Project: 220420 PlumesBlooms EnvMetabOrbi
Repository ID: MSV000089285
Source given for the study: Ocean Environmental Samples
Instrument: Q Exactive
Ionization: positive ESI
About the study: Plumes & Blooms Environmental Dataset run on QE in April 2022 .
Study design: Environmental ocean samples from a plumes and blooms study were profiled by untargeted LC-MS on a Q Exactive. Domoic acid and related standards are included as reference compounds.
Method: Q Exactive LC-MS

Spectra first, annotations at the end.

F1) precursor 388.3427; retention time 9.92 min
[81.0701, 24], [84.0811, 21], [88.0759, 71] = C4H10NO+, [95.0857, 34], [107.0856, 20], [109.1013, 48] = C8H13+, [114.0915, 104] = C6H12NO+, [121.1015, 20], [132.1021, 999] = C6H14NO2+, [133.1014, 23], [141.0912, 41] = C8H13O2+, [150.1127, 38], [226.1805, 27], [241.1229, 29], [283.2636, 801] = C18H35O2+, [388.3421, 691] = C22H46NO4+ precursor
F2) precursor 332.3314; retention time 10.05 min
[91.0543, 413] = C7H7+, [119.0857, 394] = C9H11+, [212.2375, 57] = C14H30N+, [214.2530, 11], [240.2688, 242] = C16H34N+ (loss of C7H8), [332.3316, 999] = C23H42N+ precursor
F3) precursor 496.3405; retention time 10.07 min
[86.0966, 165] = C5H12N+, [104.1071, 833] = C5H14NO+, [125.0000, 63] = C2H6O4P+, [184.0735, 999] = C5H15NO4P+, [313.2741, 28], [478.3299, 99] = C24H49NO6P+ (loss of H2O), [496.3405, 197] = C24H51NO7P+ precursor
F4) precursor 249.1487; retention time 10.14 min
[79.0546, 69] = C6H7+, [81.0702, 114] = C6H9+, [93.0701, 26], [95.0857, 39], [105.0701, 22], [107.0857, 142] = C8H11+, [109.0650, 64] = C7H9O+, [109.1014, 21], [111.0442, 94] = C6H7O2+, [119.0858, 46] = C9H11+, [125.0600, 48] = C7H9O2+, [133.1012, 24], [135.0806, 44] = C9H11O+, [137.0600, 999] = C8H9O2+, [147.0808, 24], [147.1170, 25], [149.0964, 23], [151.0757, 49] = C9H11O2+ (loss of C6H10O), [157.1016, 22], [161.0965, 52] = C11H13O+ (loss of C4H8O2), [165.0915, 24], [175.1124, 21], [175.1484, 47] = C13H19+ (loss of C2H2O3), [185.1327, 78] = C14H17+ (loss of CH2O2 + H2O), [203.1434, 70] = C14H19O+ (loss of CH2O2), [213.1276, 64] = C15H17O+ (loss of 2 H2O), [231.1381, 39], [249.1490, 90] = C15H21O3+ precursor
F5) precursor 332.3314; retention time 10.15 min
[91.0544, 371] = C7H7+, [105.0699, 8], [119.0857, 26] = C9H11+, [195.1381, 13], [240.2689, 240] = C16H34N+ (loss of C7H8), [315.1955, 8], [332.3316, 999] = C23H42N+ precursor
F6) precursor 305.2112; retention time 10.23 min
[81.0701, 131] = C6H9+, [83.0857, 63] = C6H11+, [89.0598, 58], [93.0702, 78] = C7H9+, [95.0491, 77] = C6H7O+, [95.0856, 162] = C7H11+, [105.0700, 59] = C8H9+, [107.0857, 147] = C8H11+, [109.0288, 76] = C6H5O2+, [109.0651, 96] = C7H9O+, [109.1014, 107] = C8H13+, [119.0858, 97] = C9H11+, [121.1014, 90] = C9H13+, [123.0806, 70] = C8H11O+, [133.1013, 102] = C10H13+, [137.0598, 464] = C8H9O2+, [145.1012, 92] = C11H13+, [147.1164, 77] = C11H15+, [149.0962, 72] = C10H13O+, [149.1325, 60] = C11H17+, [157.1014, 58] = C12H13+, [159.1165, 82] = C12H15+, [161.0964, 98] = C11H13O+, [161.1329, 83] = C12H17+, [165.0913, 58] = C10H13O2+, [171.1172, 85] = C13H15+, [175.1121, 82] = C12H15O+, [221.1540, 999] = C14H21O2+ (loss of C5H8O), [231.1381, 64] = C15H19O2+ (loss of C4H10O), [245.1543, 95] = C16H21O2+ (loss of C3H8O), [249.1851, 137] = C16H25O2+ (loss of C3H4O), [273.1493, 75], [273.1852, 125] = C18H25O2+ (loss of CH4O), [287.1635, 65], [287.2010, 193] = C19H27O2+ (loss of H2O), [305.2105, 285] = C19H29O3+ precursor
F7) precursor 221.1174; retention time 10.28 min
[133.1014, 37], [137.0599, 149] = C8H9O2+ (loss of C5H8O), [161.0963, 607] = C11H13O+ (loss of C2H4O2), [165.0549, 999] = C9H9O3+ (loss of C4H8), [175.1120, 141] = C12H15O+ (loss of CH2O2), [179.1069, 751] = C11H15O2+ (loss of C2H2O), [193.1228, 35], [203.1069, 140] = C13H15O2+ (loss of H2O), [221.1176, 919] = C13H17O3+ precursor
F8) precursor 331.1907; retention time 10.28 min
[81.0701, 20], [83.0857, 29], [109.0650, 28], [119.0857, 20], [121.0649, 22], [121.1013, 49] = C9H13+, [129.0549, 24], [145.1012, 21], [149.0600, 367] = C9H9O2+, [149.0962, 38], [151.0755, 33], [159.1169, 25], [163.0756, 22], [171.1169, 20], [173.0964, 33], [177.0912, 84] = C11H13O2+, [187.1120, 24], [189.1277, 36], [191.1068, 134] = C12H15O2+, [213.1278, 29], [215.1071, 32], [229.1592, 42] = C16H21O+, [271.1696, 999] = C18H23O2+ (loss of C2H4O2), [331.1905, 66] = C20H27O4+ precursor

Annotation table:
F1 (388.3427): C22H46NO4+; most likely C22H45NO4 as [M+H]+. No structure assigned. Class: Fatty Acyls.
Candidates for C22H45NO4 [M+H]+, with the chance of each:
43% 2-[bis(2-hydroxyethyl)amino]ethyl hexadecanoate, CCCCCCCCCCCCCCCC(=O)OCCN(CCO)CCO
57% other
F2 (332.3314): Best ion formula, uncertain: C23H42N+.
F3 (496.3405): Level 3: LPC 16:0 | C24H50NO7P | [M+H]+. Branching and the place of the chain on the backbone are not determined.
F4 (249.1487): The ion is C15H21O3+.
F5 (332.3314): The ion is C23H42N+. Class: Benzene and substituted derivatives.
F6 (305.2112): The ion is C19H29O3+.
F7 (221.1174): The ion is C13H17O3+.
F8 (331.1907): C20H27O4+; most likely C20H26O4 as [M+H]+. No structure assigned.
